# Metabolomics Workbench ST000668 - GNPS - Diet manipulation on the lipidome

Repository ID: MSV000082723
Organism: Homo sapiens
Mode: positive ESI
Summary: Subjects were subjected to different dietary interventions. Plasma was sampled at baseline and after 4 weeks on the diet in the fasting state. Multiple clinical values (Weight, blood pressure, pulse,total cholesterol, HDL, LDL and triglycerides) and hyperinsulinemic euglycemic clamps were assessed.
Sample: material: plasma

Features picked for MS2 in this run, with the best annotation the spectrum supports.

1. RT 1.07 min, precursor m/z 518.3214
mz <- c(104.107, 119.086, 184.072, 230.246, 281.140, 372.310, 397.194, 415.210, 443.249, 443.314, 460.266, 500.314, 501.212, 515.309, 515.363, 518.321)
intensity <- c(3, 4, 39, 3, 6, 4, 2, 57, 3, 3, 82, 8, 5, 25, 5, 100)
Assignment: LPC 18:3, C26H48NO7P, [M+H]+; lysophosphatidylcholine by its class-specific fragments.
Peak assignments: 518.321 = C26H49NO7P+ (precursor); 500.314 = C26H47NO6P+ (loss of H2O); 415.210 = C20H34NO6P+•; 372.310 = C21H42NO4+; 184.072 = C5H15NO4P+; 119.086 = C9H11+

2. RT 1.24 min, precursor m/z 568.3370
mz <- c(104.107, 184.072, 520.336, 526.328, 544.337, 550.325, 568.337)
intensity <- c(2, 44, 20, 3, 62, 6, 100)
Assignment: [M+H]+ of LPC 22:6, C30H50NO7P (rule-based lipid annotation). Double-bond position and branching are not determined.
Peak assignments: 568.337 = C30H51NO7P+ (precursor); 550.325 = C30H49NO6P+ (loss of H2O); 526.328 = C28H49NO6P+ (loss of C2H2O); 184.072 = C5H15NO4P+

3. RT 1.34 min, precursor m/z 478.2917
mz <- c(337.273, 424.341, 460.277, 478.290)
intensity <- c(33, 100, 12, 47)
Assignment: Lipid: LPE 18:2 (C23H44NO7P, [M+H]+).
Peak assignments: 478.290 = C23H45NO7P+ (precursor); 337.273 = C21H37O3+

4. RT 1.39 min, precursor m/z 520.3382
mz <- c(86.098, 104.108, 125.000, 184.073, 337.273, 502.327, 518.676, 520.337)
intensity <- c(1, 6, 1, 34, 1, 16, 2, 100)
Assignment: LPC 18:2, C26H50NO7P, [M+H]+; lysophosphatidylcholine by its class-specific fragments. Double-bond position and branching are not determined.
Peak assignments: 520.337 = C26H51NO7P+ (precursor); 502.327 = C26H49NO6P+ (loss of H2O); 184.073 = C5H15NO4P+; 125.000 = C2H6O4P+

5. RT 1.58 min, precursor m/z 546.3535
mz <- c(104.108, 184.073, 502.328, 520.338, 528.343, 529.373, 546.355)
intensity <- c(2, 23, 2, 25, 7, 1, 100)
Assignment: Level 3: LPC 20:3 | C28H52NO7P | [M+H]+. The chain is known only by its carbons and double bonds.
Peak assignments: 546.355 = C28H53NO7P+ (precursor); 528.343 = C28H51NO6P+ (loss of H2O); 520.338 = C26H51NO7P+ (loss of C2H2); 502.328 = C26H49NO6P+ (loss of C2H4O); 184.073 = C5H15NO4P+; 104.108 = C5H14NO+

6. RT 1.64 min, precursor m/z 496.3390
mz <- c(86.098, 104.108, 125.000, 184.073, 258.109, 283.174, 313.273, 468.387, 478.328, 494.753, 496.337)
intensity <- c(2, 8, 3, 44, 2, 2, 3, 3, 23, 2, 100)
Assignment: [M+H]+ of LPC 16:0, C24H50NO7P (rule-based lipid annotation). Branching and the place of the chain on the backbone are not determined.
Peak assignments: 496.337 = C24H51NO7P+ (precursor); 478.328 = C24H49NO6P+ (loss of H2O); 313.273 = C19H37O3+; 184.073 = C5H15NO4P+; 125.000 = C2H6O4P+; 104.108 = C5H14NO+

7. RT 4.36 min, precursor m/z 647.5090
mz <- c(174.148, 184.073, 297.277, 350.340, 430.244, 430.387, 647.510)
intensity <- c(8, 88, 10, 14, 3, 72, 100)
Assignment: Level 3: SM 30:1;O2 | C35H71N2O6P | [M+H]+. Only the total of carbons and double bonds is known.
Peak assignments: 647.510 = C35H72N2O6P+ (precursor); 350.340 = C23H44NO+; 297.277 = C19H37O2+; 184.073 = C5H15NO4P+; 174.148 = C9H20NO2+

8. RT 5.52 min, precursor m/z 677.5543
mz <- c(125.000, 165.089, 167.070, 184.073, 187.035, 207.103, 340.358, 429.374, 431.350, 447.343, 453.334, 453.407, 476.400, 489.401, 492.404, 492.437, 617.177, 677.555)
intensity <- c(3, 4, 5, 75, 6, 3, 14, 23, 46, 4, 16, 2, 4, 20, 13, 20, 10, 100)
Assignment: SM 32:0;O2, C37H77N2O6P, [M+H]+; sphingomyelin by its class-specific fragments. Only the total of carbons and double bonds is known.
Peak assignments: 677.555 = C37H78N2O6P+ (precursor); 453.334 = C23H50O6P+; 340.358 = C22H46NO+; 184.073 = C5H15NO4P+; 167.070 = C9H11O3+
